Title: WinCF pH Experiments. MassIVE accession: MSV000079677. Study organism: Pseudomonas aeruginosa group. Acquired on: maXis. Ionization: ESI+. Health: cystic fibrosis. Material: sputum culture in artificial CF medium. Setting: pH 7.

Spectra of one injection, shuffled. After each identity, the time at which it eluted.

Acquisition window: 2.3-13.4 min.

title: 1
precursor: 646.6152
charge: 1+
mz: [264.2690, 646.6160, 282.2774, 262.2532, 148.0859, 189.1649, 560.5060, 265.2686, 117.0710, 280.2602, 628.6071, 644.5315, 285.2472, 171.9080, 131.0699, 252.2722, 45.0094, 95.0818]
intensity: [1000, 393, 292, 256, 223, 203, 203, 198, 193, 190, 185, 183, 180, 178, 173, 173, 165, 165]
ann: ["C18H34N+", "precursor", "C18H36NO+", "C18H32N+", null, null, "C36H66NO3+ (C6H14 lost)", null, null, null, null, null, null, null, "C6H11O3+", null, null, null]
-> Head-group and chain ions give ceramide: Cer 18:1;O2/24:2, C42H79NO3, [M+H]+. It comes off at 13.01 min.

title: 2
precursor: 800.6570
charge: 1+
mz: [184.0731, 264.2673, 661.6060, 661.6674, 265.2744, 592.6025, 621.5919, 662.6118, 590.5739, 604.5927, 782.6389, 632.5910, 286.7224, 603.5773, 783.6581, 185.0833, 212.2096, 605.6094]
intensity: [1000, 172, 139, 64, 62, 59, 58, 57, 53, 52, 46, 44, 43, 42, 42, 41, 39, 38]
ann: ["C5H15NO4P+", "C18H34N+", null, null, null, "C39H78NO2+", null, null, null, null, "C46H89NO6P+ (H2O lost)", null, null, null, null, null, null, null]
-> Lipid: PC O-38:2 (C46H90NO7P, [M+H]+). It comes off at 13.29 min.

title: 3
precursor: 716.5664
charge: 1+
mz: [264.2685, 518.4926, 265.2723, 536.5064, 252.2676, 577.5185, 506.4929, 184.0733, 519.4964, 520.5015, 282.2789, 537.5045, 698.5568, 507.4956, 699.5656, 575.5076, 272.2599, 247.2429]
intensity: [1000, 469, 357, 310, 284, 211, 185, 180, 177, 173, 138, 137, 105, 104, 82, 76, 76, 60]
ann: ["C18H34N+", "C34H64NO2+", null, "C34H66NO3+", "C17H34N+", "C37H69O4+", "C33H64NO2+", "C9H12O4+•", null, "C38H64+•", "C18H36NO+", "C38H65O+", "C40H76NO8+ (H2O lost)", null, null, null, "C16H34NO2+", "C18H31+"]
-> Likely formula C40H77NO9 ([M+H]+, ion C40H78NO9+). Estimated probability 0.96. It comes off at 10.85 min.

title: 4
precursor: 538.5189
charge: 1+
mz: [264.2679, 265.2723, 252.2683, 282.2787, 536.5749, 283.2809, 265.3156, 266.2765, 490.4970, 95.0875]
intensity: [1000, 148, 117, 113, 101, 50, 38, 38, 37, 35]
ann: ["C18H34N+", null, "C17H34N+", "C18H36NO+", null, null, null, null, null, null]
-> Lipid: Cer 18:1;O2/16:0 (C34H67NO3, [M+H]+). It comes off at 13.21 min.

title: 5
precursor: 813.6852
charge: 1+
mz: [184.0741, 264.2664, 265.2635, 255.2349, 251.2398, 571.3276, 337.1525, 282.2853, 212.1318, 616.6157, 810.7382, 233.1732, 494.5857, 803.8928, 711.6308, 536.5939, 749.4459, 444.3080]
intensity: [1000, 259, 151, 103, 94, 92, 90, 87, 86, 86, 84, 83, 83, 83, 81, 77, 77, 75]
ann: ["C5H15NO4P+", null, "C17H33N2+", null, null, null, null, null, null, null, null, null, null, null, null, null, null, null]
-> sphingomyelin; SM 42:2;O2; C47H93N2O6P; [M+H]+. Sum composition; the individual chains are not resolved. It comes off at 12.60 min.

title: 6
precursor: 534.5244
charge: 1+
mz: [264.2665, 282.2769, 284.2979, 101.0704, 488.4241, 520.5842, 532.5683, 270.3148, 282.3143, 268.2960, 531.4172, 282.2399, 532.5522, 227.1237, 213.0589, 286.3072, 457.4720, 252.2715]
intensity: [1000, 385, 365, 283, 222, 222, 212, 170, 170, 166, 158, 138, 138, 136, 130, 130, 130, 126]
ann: ["C18H34N+", "C18H36NO+", null, null, null, null, null, "C18H40N+", "C19H40N+", null, null, null, null, null, null, null, null, null]
-> Fragments are those of a ceramide. Mass fits Cer 18:1;O2/17:0, C35H69NO3, as [M+H-H2O]+. Double-bond positions are not determined. It comes off at 10.55 min.

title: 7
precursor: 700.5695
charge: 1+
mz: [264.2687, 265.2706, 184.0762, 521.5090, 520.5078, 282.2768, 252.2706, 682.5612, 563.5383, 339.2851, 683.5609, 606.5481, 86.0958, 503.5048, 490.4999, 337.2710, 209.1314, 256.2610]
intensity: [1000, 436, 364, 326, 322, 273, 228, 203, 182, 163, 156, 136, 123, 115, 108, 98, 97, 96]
ann: ["C18H34N+", null, null, "C38H65+", "C34H66NO2+", null, null, "C40H76NO7+ (H2O lost)", "C37H71O3+", null, null, "C38H72NO4+ (C2H6O4 lost)", null, null, "C33H64NO+", null, "C16H17+", null]
-> hexosylceramide; HexCer 18:1;O2/16:0; C40H77NO8; [M+H]+. Double-bond positions are not determined. It comes off at 11.10 min.

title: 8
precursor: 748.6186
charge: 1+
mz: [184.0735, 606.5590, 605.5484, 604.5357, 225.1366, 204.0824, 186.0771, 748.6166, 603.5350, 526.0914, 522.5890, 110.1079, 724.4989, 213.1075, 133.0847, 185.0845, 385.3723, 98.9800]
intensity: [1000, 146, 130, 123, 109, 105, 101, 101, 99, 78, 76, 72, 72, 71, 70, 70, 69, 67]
ann: ["C5H15NO4P+", "C35H77NO4P+", "C39H73O4+", null, "C12H19NO3+•", null, null, "precursor", "C39H71O4+", null, null, null, null, null, null, null, null, null]
-> [M+H]+ of PC O-34:0, C42H86NO7P (rule-based lipid annotation). Sum composition; the individual chains are not resolved. It comes off at 13.23 min.

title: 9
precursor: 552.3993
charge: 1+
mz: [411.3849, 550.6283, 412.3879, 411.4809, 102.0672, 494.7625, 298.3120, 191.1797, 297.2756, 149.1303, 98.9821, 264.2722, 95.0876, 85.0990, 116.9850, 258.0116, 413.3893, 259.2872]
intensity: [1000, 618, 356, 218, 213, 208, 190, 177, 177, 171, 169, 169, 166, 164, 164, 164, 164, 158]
ann: ["C26H51O3+", null, null, null, null, null, "C19H40NO+", "C14H23+", null, null, null, null, null, null, null, null, null, null]
-> Fragments are those of a lysophosphatidylethanolamine. Mass fits LPE 23:0, C28H58NO7P, as [M+H]+. It comes off at 9.23 min.

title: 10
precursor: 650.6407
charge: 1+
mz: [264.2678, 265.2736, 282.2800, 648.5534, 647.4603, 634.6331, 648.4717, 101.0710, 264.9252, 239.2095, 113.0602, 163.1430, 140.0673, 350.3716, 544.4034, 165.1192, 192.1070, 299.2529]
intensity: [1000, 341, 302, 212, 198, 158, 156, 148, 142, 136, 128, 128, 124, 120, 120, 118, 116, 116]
ann: ["C18H34N+", null, "C18H36NO+", null, null, null, null, null, null, null, "C6H9O2+", null, null, null, null, null, null, null]
-> Cer 18:1;O2/24:0, C42H83NO3, [M+H]+; ceramide by its class-specific fragments. Double-bond positions are not determined. It comes off at 11.34 min.

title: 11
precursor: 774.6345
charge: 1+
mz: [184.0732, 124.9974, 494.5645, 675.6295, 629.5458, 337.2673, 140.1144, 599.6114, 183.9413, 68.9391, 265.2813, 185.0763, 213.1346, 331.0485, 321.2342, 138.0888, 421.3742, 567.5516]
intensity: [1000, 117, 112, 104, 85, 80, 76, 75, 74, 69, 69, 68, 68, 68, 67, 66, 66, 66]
ann: ["C5H15NO4P+", null, "C34H72N+", "C44H83O4+ (H6NO3P lost)", "C41H73O4+", null, null, "C42H79O+", null, null, null, null, null, null, null, null, null, null]
-> Lipid: PC O-36:1 (C44H88NO7P, [M+H]+). It comes off at 8.64 min.

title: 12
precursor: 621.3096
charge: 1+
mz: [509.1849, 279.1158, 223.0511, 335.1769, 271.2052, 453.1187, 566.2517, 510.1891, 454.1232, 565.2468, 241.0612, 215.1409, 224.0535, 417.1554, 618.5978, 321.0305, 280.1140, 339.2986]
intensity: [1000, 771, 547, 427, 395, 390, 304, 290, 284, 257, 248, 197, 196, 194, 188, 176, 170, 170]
ann: ["C25H35O7P2+", null, "C11H12O3P+", null, "C19H27O+", null, "C29H44O7P2+•", null, null, "C29H43O7P2+ (C4H8 lost)", "C11H14O4P+", null, null, null, null, null, null, null]
-> Likely formula C33H50O7P2 ([M+H]+, ion C33H51O7P2+). Estimated probability 0.92. It comes off at 9.84 min.
Structure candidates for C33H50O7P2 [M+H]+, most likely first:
11% CC(C)(C)c1ccc(OP2OCC3(CO2)COP(=O)(Oc2ccc(C(C)(C)C)cc2C(C)(C)C)OC3)c(C(C)(C)C)c1
89% something else

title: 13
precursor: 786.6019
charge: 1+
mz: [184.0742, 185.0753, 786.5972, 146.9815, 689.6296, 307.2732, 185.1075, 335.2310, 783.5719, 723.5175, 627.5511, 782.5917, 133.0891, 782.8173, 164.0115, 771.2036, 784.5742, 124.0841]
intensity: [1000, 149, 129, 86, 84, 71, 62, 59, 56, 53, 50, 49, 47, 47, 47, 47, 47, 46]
ann: [null, null, "precursor", null, null, null, null, null, null, null, null, null, null, null, "C4H7NO4P+", null, null, null]
-> The ion is C44H85NO8P+. Likely class: Glycerophospholipids. Estimated probability 0.99. It comes off at 12.64 min.
